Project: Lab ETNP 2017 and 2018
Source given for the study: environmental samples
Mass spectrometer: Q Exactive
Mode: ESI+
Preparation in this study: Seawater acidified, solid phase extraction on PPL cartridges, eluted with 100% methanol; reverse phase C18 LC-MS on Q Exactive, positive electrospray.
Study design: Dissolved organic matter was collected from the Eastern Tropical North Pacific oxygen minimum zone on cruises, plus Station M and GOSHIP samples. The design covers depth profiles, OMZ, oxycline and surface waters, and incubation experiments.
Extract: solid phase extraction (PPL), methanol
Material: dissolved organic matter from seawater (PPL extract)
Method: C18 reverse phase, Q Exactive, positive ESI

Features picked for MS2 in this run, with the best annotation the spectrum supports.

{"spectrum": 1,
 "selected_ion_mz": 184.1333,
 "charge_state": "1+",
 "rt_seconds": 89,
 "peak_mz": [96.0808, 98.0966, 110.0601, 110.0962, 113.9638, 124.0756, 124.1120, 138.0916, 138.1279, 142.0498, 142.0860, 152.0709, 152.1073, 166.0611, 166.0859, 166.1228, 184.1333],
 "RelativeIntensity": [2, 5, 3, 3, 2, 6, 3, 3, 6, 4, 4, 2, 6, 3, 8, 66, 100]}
Likely formula C10H17NO2 ([M+H]+, ion C10H18NO2+).

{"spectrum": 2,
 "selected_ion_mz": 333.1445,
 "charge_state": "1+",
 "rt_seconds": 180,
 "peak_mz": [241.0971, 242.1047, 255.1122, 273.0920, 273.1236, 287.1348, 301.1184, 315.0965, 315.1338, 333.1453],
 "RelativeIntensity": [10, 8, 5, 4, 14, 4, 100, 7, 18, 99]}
Composition C17H21N2O5+; not identified further.

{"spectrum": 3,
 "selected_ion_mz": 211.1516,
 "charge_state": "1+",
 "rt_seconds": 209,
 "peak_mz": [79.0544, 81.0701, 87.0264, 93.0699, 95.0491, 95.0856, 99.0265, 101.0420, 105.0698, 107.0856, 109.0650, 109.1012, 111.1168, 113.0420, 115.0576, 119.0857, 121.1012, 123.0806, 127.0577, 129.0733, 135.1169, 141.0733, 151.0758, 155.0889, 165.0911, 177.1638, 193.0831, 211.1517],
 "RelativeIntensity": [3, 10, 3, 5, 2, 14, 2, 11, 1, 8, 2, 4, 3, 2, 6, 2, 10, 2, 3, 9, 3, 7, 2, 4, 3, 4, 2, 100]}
Composition C13H23S+; not identified further.

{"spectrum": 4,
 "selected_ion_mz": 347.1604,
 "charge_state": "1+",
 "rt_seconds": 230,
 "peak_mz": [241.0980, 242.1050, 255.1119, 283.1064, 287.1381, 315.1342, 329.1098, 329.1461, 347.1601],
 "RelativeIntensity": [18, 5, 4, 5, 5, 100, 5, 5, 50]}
Composition C18H23N2O5+; not identified further.

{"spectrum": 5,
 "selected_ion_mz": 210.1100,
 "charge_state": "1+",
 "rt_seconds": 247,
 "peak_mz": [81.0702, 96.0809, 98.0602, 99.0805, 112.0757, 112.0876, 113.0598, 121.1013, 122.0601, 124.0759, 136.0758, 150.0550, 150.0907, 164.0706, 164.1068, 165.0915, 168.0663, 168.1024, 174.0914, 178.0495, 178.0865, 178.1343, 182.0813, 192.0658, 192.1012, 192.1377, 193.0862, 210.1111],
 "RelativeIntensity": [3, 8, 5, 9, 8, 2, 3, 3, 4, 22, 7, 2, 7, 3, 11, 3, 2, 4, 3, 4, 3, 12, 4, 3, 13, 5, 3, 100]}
Likely formula C9H17NO3 ([M+Na]+, ion C9H17NNaO3+). Another ion of the same compound would help confirm this.

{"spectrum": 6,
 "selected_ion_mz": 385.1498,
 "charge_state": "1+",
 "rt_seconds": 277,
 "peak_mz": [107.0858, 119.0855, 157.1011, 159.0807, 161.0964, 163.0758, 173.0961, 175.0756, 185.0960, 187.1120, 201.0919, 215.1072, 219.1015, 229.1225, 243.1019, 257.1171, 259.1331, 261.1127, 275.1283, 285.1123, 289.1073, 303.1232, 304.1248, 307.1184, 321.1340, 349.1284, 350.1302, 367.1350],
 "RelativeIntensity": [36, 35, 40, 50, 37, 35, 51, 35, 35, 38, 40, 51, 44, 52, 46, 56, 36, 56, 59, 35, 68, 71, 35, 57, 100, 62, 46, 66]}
Likely formula C18H24O9 ([M+H]+, ion C18H25O9+).

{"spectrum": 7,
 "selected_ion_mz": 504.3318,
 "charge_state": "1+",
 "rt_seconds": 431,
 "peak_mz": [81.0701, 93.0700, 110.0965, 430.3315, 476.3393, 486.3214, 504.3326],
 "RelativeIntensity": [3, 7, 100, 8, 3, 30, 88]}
Composition C29H46NO6+; not identified further.

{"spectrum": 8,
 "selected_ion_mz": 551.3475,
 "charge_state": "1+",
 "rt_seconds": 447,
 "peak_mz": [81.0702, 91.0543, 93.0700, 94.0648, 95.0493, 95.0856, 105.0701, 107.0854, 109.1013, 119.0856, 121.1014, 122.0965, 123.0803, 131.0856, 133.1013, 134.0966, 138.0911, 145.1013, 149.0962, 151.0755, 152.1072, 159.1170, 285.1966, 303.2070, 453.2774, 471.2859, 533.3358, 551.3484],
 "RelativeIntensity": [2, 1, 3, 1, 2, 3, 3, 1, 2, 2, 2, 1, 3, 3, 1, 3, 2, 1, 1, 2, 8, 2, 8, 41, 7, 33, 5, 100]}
Composition C33H47N2O5+; not identified further.

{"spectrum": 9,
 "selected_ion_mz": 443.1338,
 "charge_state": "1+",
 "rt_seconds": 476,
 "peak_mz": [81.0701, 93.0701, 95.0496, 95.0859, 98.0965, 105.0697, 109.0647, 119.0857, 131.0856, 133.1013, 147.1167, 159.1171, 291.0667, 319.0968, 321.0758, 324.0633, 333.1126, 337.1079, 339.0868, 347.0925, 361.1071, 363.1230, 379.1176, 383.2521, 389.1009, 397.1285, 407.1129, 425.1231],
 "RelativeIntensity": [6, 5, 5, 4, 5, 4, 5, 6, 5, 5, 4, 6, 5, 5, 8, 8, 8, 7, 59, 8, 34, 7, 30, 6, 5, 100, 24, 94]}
Likely formula C23H22O9 ([M+H]+, ion C23H23O9+).

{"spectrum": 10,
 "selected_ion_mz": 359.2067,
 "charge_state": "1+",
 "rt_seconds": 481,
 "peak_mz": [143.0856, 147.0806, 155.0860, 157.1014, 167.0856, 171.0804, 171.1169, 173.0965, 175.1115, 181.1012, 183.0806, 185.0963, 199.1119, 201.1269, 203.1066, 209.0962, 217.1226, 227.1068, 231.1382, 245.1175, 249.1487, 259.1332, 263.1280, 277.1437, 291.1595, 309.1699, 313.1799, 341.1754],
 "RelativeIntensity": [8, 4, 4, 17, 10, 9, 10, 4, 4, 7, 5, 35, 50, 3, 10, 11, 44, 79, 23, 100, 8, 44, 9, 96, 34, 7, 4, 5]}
Likely formula C18H30O7 ([M+H]+, ion C18H31O7+).

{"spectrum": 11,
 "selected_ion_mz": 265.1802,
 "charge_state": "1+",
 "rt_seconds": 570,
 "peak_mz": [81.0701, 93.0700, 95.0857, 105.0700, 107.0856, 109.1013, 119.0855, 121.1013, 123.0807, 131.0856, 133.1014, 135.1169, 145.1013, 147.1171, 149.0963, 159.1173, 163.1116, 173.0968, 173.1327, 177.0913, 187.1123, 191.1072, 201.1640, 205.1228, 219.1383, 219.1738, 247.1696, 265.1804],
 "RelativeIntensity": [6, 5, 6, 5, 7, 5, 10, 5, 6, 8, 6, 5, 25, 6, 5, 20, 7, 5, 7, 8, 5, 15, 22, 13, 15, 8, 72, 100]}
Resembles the [M+H]+ spectrum of parthenolide (C=C1C(=O)OC2C1CCC(C)=CCCC1(C)OC21, m/z 249.1485); the precursor differs by +CH4. Ion C16H25O3+, neutral C16H24O3. The scaffold is a hypothesis.

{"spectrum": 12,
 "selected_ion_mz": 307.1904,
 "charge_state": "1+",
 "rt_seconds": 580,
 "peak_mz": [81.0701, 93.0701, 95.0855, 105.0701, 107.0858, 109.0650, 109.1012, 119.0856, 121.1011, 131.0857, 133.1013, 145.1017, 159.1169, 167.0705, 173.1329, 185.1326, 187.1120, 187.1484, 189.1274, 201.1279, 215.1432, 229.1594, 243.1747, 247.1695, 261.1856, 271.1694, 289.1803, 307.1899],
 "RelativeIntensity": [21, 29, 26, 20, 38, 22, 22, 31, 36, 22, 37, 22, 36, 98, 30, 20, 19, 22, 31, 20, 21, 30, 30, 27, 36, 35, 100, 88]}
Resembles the [M+H-H2O]+ spectrum of 12,15-dihydroxy-7-methyl-8-oxabicyclo[11.3.0]hexadeca-2,10-dien-9-one (CC1CCCC=CC2CC(O)CC2C(O)C=CC(=O)O1, m/z 263.1642); the precursor differs by +C2H4O. That gives C18H27O4+. The formula is firmer than the structure.

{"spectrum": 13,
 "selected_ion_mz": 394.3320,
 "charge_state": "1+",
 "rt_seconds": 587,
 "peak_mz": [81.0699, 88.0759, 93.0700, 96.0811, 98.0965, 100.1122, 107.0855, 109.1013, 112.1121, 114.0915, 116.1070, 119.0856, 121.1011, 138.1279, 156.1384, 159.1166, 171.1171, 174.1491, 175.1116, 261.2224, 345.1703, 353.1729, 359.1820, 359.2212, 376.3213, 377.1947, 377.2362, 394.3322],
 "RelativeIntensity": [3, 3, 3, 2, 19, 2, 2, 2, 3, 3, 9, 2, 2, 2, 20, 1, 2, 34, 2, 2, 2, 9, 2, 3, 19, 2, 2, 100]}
Likely formula C24H43NO3 ([M+H]+, ion C24H44NO3+).

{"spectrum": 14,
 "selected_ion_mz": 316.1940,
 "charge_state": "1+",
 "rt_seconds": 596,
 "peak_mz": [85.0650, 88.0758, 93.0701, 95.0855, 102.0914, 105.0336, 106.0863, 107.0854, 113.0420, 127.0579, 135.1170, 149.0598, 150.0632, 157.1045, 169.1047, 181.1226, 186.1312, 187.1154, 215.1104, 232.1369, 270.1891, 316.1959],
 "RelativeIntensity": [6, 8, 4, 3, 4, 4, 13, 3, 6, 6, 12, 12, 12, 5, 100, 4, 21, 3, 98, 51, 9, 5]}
Likely formula C16H29NO3S ([M+H]+, ion C16H30NO3S+).

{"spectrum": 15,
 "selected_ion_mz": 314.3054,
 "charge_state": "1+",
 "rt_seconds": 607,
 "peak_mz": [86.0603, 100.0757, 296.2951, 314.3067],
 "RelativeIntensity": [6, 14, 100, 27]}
Likely formula C19H39NO2 ([M+H]+, ion C19H40NO2+).

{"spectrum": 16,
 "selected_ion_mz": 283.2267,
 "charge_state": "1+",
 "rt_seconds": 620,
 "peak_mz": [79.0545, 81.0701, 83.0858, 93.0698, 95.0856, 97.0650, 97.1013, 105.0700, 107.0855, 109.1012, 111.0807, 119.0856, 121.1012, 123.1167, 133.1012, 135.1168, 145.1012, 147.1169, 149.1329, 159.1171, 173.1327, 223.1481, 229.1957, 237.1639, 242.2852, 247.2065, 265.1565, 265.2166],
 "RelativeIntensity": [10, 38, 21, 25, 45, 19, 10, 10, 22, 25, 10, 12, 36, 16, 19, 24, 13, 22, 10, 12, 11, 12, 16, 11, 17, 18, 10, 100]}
Composition C17H31O3+; not identified further.

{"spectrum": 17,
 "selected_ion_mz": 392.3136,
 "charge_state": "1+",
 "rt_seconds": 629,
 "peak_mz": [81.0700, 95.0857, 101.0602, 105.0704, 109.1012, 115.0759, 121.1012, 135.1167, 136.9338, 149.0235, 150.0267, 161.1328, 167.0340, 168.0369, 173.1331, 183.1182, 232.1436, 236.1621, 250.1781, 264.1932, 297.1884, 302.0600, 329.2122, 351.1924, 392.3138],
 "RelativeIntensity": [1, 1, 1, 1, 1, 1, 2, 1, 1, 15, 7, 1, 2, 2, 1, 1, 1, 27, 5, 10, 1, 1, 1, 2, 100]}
Composition C22H43NNaO3+; not identified further. Another ion of the same compound would help confirm this.

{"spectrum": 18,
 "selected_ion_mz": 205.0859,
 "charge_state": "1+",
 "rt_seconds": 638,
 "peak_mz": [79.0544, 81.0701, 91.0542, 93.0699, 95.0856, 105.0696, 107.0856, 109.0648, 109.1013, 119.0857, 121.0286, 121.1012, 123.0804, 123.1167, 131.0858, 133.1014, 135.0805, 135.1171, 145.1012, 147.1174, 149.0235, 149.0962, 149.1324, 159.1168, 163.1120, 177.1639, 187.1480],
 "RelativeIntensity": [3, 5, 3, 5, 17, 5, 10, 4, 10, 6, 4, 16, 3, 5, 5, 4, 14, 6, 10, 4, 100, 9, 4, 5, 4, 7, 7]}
Composition C12H13O3+; not identified further.

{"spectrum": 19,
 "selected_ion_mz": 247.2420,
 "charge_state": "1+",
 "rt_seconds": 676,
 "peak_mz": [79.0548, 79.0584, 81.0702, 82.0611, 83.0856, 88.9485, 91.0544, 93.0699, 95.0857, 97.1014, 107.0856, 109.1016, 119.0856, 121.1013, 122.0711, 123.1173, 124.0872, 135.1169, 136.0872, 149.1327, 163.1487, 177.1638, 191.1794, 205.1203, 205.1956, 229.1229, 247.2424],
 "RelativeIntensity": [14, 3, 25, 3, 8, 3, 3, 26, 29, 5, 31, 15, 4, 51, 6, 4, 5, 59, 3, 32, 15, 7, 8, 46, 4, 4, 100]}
Composition C18H31+; not identified further. May be an in-source fragment.

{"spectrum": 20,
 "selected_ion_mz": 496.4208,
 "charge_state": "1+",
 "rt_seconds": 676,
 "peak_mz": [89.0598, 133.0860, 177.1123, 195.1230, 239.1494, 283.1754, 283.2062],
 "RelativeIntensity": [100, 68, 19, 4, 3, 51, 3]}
Likely formula C26H54O7 ([M+NH4]+, ion C26H58NO7+).
Ranked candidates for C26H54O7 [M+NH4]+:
  3,6,9,12,15,18-Hexaoxadotriacontan-1-ol, CCCCCCCCCCCCCCOCCOCCOCCOCCOCCOCCO (0.30)
  CCCCCCCCCCCCC(C)OCCOCCOCCOCCOCCOCCO (in silico) (0.07)
  other (0.63)
